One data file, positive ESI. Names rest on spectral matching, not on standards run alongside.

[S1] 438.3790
m/z 421.3523; 100.0 = C23H49O6+ loss of NH3 | 239.1478; 36.7 = C10H23O6+ loss of C13H29N | 422.3565; 30.3 | 133.0862; 19.9 | 89.0594; 14.9 | 438.3792; 9.2 = precursor | 177.1130; 5.1 | 423.3580; 4.1.
What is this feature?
Likely formula C23H48O6 ([M+NH4]+, ion C23H52NO6+). (p = 0.97). Observed at 408 s.
Ranked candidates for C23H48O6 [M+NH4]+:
2-[2-[2-[2-(2-tridecoxyethoxy)ethoxy]ethoxy]ethoxy]ethanol, CCCCCCCCCCCCCOCCOCCOCCOCCOCCO, p=37%
CCCCCCCCCCC(C)COCCOCCOCCOCCOCCO (in silico), p=3%
other, p=60%

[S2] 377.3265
m/z 195.1230; 100.0 = C8H19O5+ loss of C13H26 | 377.3271; 74.1 = precursor | 89.0592; 62.4 | 133.0863; 45.6 | 177.1106; 17.7 | 85.1005; 13.3 = C6H13+ | 113.1319; 9.3 = C8H17+ | 183.2123; 8.8 | 151.0970; 8.2 = C6H15O4+ | 196.1263; 7.6 | 99.1168; 7.2 = C7H15+ | 107.0703; 5.1 = C4H11O3+ | 271.2678; 4.8.
Annotation?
Ion formula C21H45O5+; adduct and structure open. (p = 1.00). Observed at 408 s.

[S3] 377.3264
m/z 195.1227; 100.0 = C8H19O5+ loss of C13H26 | 377.3249; 69.9 = precursor | 89.0590; 51.0 | 133.0854; 50.1 | 177.1122; 9.1 | 85.1004; 8.6 = C6H13+ | 99.1162; 7.6 = C7H15+ | 107.0704; 7.1 = C4H11O3+ | 183.2110; 7.0 = C13H27+ loss of C8H18O5 | 151.0979; 6.5 | 196.1281; 6.4 | 113.1335; 5.9 | 127.1460; 4.7.
Best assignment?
Ion formula C21H45O5+; adduct and structure open. (p = 1.00). Observed at 409 s.

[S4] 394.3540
m/z 377.3242; 100.0 = C21H45O5+ loss of NH3 | 195.1221; 56.6 = C8H19O5+ loss of C13H29N | 89.0595; 29.0 | 378.3307; 19.0 | 133.0840; 16.4 | 177.1111; 10.5 | 151.0972; 10.1 = C6H15O4+ | 85.1008; 7.6 = C6H13+ | 196.1263; 6.2 | 107.0686; 4.9.
What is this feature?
Likely formula C21H44O5 ([M+NH4]+, ion C21H48NO5+). Class: Organooxygen compounds. (p = 0.91). Observed at 409 s.
Ranked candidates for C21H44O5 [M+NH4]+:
2-[2-[2-(2-tridecoxyethoxy)ethoxy]ethoxy]ethanol, CCCCCCCCCCCCCOCCOCCOCCOCCO, p=26%
2-[2-[2-[2-(11-methyldodecoxy)ethoxy]ethoxy]ethoxy]ethanol, CC(C)CCCCCCCCCCOCCOCCOCCOCCO, p=3%
other, p=71%

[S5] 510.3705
m/z 142.0267; 100.0 = C2H9NO4P+ | 369.3514; 50.5 = C27H45+ loss of C2H8NO4P | 370.3577; 18.0 | 147.1164; 10.5 = C11H15+ | 161.1337; 6.9 | 109.1017; 5.7 = C8H13+ | 133.1014; 4.3 = C10H13+ | 135.1138; 4.2 | 175.1466; 4.2.
Identity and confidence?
Level 3: C29H52NO4P | [M+H]+ | CC(C)CCCC(C)C1CCC2C3CC=C4CC(OP(=O)(O)OCCN)CCC4(C)C3CCC12C or isomer. Observed at 415 s.

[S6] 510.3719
m/z 142.0263; 100.0 = C2H9NO4P+ | 369.3507; 48.6 = C27H45+ loss of C2H8NO4P | 370.3559; 13.2 | 147.1180; 8.3 | 175.1496; 7.5 | 510.3710; 6.3 = precursor | 189.1664; 5.7 | 397.2737; 4.8 | 95.0851; 4.4 = C7H11+ | 371.3612; 4.0.
What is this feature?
C29H52NO4P, [M+H]+: CC(C)CCCC(C)C1CCC2C3CC=C4CC(OP(=O)(O)OCCN)CCC4(C)C3CCC12C or an isomer (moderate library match). Observed at 416 s.

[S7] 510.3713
m/z 142.0267; 100.0 = C2H9NO4P+ | 369.3533; 51.5 | 370.3557; 13.1 | 147.1163; 9.8 = C11H15+ | 161.1338; 6.7 | 175.1507; 6.4 | 510.3773; 5.3 | 109.1011; 5.3 = C8H13+ | 135.1171; 4.2 = C10H15+.
What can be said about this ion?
Level 3: C29H52NO4P | [M+H]+ | C12CCC(C(C)CCCC(C)C)C1(C)CCC1C2CC=C2CC(OP(=O)(O)OCCN)CCC21C or isomer. Observed at 417 s.

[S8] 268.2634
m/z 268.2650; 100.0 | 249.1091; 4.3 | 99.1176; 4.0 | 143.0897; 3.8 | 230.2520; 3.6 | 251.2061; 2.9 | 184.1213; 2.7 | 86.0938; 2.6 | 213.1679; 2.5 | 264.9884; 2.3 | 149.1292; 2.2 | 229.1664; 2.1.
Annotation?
No annotation. Observed at 422 s.

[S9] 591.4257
m/z 411.3627; 100.0 = C29H47O+ loss of C6H12O6 | 412.3660; 32.5 | 591.4240; 12.0 = precursor | 429.3722; 7.6 = C29H49O2+ loss of C6H10O5 | 413.3707; 4.1.
Best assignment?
Likely formula C35H58O7 ([M+H]+, ion C35H59O7+). (p = 0.95). Observed at 428 s.
Ranked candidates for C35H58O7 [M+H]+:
CCC(CCC(C)C1CCC2C3C(=O)C=C4CC(OC5OC(CO)C(O)C(O)C5O)CCC4(C)C3CCC12C)C(C)C, p=47%
other, p=53%

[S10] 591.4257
m/z 411.3627; 100.0 = C29H47O+ loss of C6H12O6 | 412.3665; 30.3 | 591.4269; 14.0 | 429.3730; 7.5 = C29H49O2+ loss of C6H10O5.
Annotation?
Likely formula C35H58O7 ([M+H]+, ion C35H59O7+). (p = 0.95). Observed at 428 s.
Ranked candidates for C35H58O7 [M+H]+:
CCC(CCC(C)C1CCC2C3C(=O)C=C4CC(OC5OC(CO)C(O)C(O)C5O)CCC4(C)C3CCC12C)C(C)C, p=47%
other, p=53%

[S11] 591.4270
m/z 411.3618; 100.0 = C29H47O+ loss of C6H12O6 | 412.3666; 28.1 | 591.4268; 10.7 = precursor | 429.3741; 5.5 = C29H49O2+ loss of C6H10O5 | 589.4377; 4.9 | 413.3682; 4.0.
Best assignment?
Likely formula C35H58O7 ([M+H]+, ion C35H59O7+). (p = 0.95). Observed at 429 s.
Ranked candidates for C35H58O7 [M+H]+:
CCC(CCC(C)C1CCC2C3C(=O)C=C4CC(OC5OC(CO)C(O)C(O)C5O)CCC4(C)C3CCC12C)C(C)C, p=47%
other, p=53%

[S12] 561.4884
m/z 263.2373; 100.0 = C18H31O+ | 561.4865; 67.3 = precursor | 245.2273; 53.9 = C18H29+ | 559.3820; 46.0 | 97.1001; 29.0 = C7H13+ | 281.2451; 29.0 | 111.1169; 27.2 = C8H15+ | 264.2399; 26.9 | 83.0850; 23.4 = C6H11+ | 543.4729; 18.1 | 95.0855; 17.7 = C7H11+ | 125.1348; 17.3 | 161.1339; 16.4 | 175.1360; 16.2 | 117.0908; 15.8 = C6H13O2+ | 135.1159; 14.5 = C10H15+ | 197.1531; 14.4 = C12H21O2+ | 165.1270; 14.1 = C11H17O+ | 544.4805; 13.3 | 179.1429; 12.9 = C12H19O+ | 151.1095; 12.6 | 163.1452; 12.2 | 157.1249; 11.4 | 207.1761; 10.9 | 183.1399; 10.6 | 221.2279; 10.5 | 123.1158; 10.0 = C9H15+ | 149.1335; 9.6.
Which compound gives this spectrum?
Ion formula C36H65O4+; adduct and structure open. (p = 1.00). Observed at 433 s.

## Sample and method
Sample origin: Homo sapiens
Mass spectrometer: maXis
Preparation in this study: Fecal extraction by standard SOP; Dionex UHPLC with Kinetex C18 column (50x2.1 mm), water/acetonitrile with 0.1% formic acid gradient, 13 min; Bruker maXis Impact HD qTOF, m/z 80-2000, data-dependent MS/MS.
Material: feces
Study: Danone fermentation study
Accession: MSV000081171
